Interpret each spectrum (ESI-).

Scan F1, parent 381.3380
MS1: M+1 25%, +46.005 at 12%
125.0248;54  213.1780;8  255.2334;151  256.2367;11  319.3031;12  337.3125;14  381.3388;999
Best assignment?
Likely formula C24H46O3 ([M-H]-, ion C24H45O3-). (p = 0.97). Retention 383 s. Energy setting: 28.

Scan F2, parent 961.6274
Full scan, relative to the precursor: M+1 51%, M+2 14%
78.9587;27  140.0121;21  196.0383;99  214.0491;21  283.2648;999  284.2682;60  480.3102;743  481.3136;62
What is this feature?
The ion is C46H95N2O14P2-. Class: Glycerophospholipids. (p = 0.91). Retention 384 s. Energy setting: 28.

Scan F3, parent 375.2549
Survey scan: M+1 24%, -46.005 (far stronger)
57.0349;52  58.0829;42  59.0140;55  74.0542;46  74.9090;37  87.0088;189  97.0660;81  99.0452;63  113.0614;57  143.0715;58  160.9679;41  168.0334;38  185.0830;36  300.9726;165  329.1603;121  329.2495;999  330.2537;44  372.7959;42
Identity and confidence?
Assigned ions: 329.2495 C22H33O2-, 99.0452 C5H7O2-, 97.0660 C6H9O-, 87.0088 C3H3O3-. The ion is C23H35O4-. Class: Fatty Acyls. (p = 1.00). Retention 386 s. Energy setting: 28.

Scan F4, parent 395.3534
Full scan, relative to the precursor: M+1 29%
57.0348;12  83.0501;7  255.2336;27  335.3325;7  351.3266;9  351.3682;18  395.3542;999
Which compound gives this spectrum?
The ion is C25H47O3-. (p = 0.99). Retention 389 s. Energy setting: 28.

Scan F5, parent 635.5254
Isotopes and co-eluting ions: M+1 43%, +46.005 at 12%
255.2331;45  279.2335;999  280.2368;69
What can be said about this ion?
Formula only (level 4): C39H72O6, [M-H]-. Retention 389 s. Energy setting: 28.

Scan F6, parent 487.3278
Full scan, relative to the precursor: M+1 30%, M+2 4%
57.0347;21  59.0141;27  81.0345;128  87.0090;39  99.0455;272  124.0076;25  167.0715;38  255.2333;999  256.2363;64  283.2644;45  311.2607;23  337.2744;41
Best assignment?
Best ion formula, uncertain: C26H47O8-. (p = 0.58). Retention 390 s. Energy setting: 28.

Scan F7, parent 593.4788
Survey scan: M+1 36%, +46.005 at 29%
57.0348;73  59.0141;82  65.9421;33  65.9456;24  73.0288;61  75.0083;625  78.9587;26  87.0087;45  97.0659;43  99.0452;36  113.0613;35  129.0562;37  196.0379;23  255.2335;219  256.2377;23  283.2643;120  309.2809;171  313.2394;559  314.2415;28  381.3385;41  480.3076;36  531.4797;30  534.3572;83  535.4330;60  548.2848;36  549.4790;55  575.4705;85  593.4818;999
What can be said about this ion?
Assigned ions: 313.2394 C18H33O4-, 309.2809 C20H37O2-, 255.2335 C16H31O2-, 75.0083 C2H3O3-. Best formula C36H66O6 as [M-H]-; not identified further. Retention 390 s. Energy setting: 28.

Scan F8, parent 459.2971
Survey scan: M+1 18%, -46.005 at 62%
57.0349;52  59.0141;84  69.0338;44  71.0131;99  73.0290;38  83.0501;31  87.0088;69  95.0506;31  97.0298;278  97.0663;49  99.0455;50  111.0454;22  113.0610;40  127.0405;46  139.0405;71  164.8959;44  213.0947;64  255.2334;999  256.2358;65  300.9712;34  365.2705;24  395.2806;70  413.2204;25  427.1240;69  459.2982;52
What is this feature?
Best ion formula, uncertain: C24H43O8-. (p = 0.58). Retention 391 s. Energy setting: 28.

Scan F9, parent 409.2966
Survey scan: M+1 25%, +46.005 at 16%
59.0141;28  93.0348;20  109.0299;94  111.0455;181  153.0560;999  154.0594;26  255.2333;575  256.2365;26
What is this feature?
The ion is C24H41O5-. Class: Fatty Acyls. (p = 0.92). Retention 393 s. Energy setting: 28.

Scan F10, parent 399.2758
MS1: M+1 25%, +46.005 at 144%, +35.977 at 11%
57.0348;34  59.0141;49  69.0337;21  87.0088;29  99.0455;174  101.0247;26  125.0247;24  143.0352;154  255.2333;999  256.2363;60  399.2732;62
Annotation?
Assigned ions: 255.2333 C16H31O2-, 143.0352 C6H7O4-, 59.0141 C2H3O2-, 57.0348 C3H5O-. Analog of Ascorbyl palmitate (CCCCCCCCCCCCCCCC(=O)OCC(O)C1OC(=O)C(O)=C1O); mass difference -13.9793, +H2 -O. Formula C22H40O6, [M-H]-. The link is tentative. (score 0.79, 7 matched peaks). Retention 393 s. Energy setting: 28.

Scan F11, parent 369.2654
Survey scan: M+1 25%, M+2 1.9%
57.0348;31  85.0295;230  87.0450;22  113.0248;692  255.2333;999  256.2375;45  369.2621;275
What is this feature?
Main product ions: 255.2333 C16H31O2-, 113.0248 C5H5O3-, 85.0295 C4H5O2-. The ion is C21H37O5-. Class: Fatty Acyls. (p = 1.00). Retention 396 s. Energy setting: 28.

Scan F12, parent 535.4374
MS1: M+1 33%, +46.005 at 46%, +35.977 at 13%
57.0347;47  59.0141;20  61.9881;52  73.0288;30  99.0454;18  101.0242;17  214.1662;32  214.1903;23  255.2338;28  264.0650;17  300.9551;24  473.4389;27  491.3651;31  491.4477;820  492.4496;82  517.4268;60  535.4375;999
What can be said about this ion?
Main product ions: 517.4268 C33H57O4-, 491.4477 C32H59O3-, 57.0347 C3H5O-. Likely formula C33H60O5 ([M-H]-, ion C33H59O5-). Class: Fatty Acyls. (p = 0.96). Retention 396 s. Energy setting: 28.
Ranked candidates for C33H60O5 [M-H]-: 0.16 CCCCCCCCCCC(O)C1CCC(C(O)CCCCCCCCCCCCC2=CC(C)OC2=O)O1; 0.05 CCCCCCCCCCCCC(O)C1CCC(C(O)CCCCCCCCCCC2=CC(C)OC2=O)O1 (in silico); 0.79 something else

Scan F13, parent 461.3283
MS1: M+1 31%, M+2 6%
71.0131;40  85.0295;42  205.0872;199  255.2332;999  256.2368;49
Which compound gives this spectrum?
Likely formula C28H46O5 ([M-H]-, ion C28H45O5-). (p = 0.89). Retention 397 s. Energy setting: 28.

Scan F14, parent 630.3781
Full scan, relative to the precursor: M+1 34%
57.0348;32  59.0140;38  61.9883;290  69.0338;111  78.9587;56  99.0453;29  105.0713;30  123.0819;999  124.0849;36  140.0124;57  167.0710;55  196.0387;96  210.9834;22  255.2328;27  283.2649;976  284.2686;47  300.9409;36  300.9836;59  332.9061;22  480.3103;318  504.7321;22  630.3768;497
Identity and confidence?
Level 4: C32H57NO9P-. Retention 398 s. Energy setting: 28.

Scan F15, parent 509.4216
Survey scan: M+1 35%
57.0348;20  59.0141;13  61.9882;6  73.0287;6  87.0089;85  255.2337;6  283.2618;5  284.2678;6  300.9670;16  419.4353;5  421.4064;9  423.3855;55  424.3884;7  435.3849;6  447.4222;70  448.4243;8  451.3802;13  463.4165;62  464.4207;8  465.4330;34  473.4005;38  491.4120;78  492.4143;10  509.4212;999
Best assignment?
Peaks explained: 491.4120 C31H55O4-, 87.0089 C3H3O3-. The ion is C31H57O5-. (p = 0.99). Retention 399 s. Energy setting: 28.

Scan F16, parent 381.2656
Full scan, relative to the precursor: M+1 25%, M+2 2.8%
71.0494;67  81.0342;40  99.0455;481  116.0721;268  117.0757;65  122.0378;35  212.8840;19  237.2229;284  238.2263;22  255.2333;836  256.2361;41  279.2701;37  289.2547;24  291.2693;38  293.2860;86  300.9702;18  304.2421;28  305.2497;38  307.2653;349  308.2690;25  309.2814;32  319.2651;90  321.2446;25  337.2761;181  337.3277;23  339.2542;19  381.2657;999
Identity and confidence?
Likely formula C22H38O5 ([M-H]-, ion C22H37O5-). (p = 0.90). Retention 399 s. Energy setting: 28.

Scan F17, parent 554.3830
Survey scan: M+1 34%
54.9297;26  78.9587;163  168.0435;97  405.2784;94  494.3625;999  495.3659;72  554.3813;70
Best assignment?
Fragments: 494.3625 C25H53NO6P-, 168.0435 C4H11NO4P-, 78.9587 O3P-. The ion is C27H57NO8P-. Class: Glycerophospholipids. (p = 0.98). Retention 401 s. Energy setting: 28.

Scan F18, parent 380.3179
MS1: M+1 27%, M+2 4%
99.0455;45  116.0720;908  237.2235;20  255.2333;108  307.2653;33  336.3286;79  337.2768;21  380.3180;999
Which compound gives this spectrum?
Likely formula C23H43NO3 ([M-H]-, ion C23H42NO3-). Class: Carboxylic acids and derivatives. (p = 0.99). Retention 402 s. Energy setting: 28.

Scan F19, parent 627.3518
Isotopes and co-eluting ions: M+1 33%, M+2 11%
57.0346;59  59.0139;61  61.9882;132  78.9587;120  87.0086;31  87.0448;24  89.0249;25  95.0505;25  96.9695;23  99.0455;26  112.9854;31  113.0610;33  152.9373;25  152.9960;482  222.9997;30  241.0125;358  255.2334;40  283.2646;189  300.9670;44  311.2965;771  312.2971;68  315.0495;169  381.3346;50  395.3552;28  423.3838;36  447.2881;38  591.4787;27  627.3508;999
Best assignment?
Peaks explained: 311.2965 C20H39O2-, 241.0125 C6H10O8P-, 152.9960 C3H6O5P-. Level 3: LPI 20:0 | C29H57O12P | [M-H]-. Branching and the place of the chain on the backbone are not determined. Retention 402 s. Energy setting: 28.

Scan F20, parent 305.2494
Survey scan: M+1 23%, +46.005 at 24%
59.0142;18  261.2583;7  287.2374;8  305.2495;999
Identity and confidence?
Likely formula C20H34O2 ([M-H]-, ion C20H33O2-). Class: Fatty Acyls. (p = 0.99). Retention 403 s. Energy setting: 28.

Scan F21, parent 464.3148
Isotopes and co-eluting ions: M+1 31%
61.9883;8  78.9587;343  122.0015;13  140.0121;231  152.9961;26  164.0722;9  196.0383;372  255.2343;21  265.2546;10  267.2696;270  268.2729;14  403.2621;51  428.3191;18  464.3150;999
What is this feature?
The ion is C23H47NO6P-. Class: Glycerophospholipids. (p = 1.00). Retention 403 s. Energy setting: 28.

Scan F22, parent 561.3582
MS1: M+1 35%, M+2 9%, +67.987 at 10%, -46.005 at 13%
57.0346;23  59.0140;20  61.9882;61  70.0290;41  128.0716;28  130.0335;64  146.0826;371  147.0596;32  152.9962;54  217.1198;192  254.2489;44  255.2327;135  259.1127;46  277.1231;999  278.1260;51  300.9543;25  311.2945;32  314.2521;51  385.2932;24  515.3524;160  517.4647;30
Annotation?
Main product ions: 217.1198 C9H17N2O4-, 146.0826 C6H12NO3-. The ion is C28H53N2O7S-. (p = 0.91). Retention 406 s. Energy setting: 28.

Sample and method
Sample origin: Mus musculus
Instrument: Thermo Q Exactive HF hybrid Orbitrap
Sample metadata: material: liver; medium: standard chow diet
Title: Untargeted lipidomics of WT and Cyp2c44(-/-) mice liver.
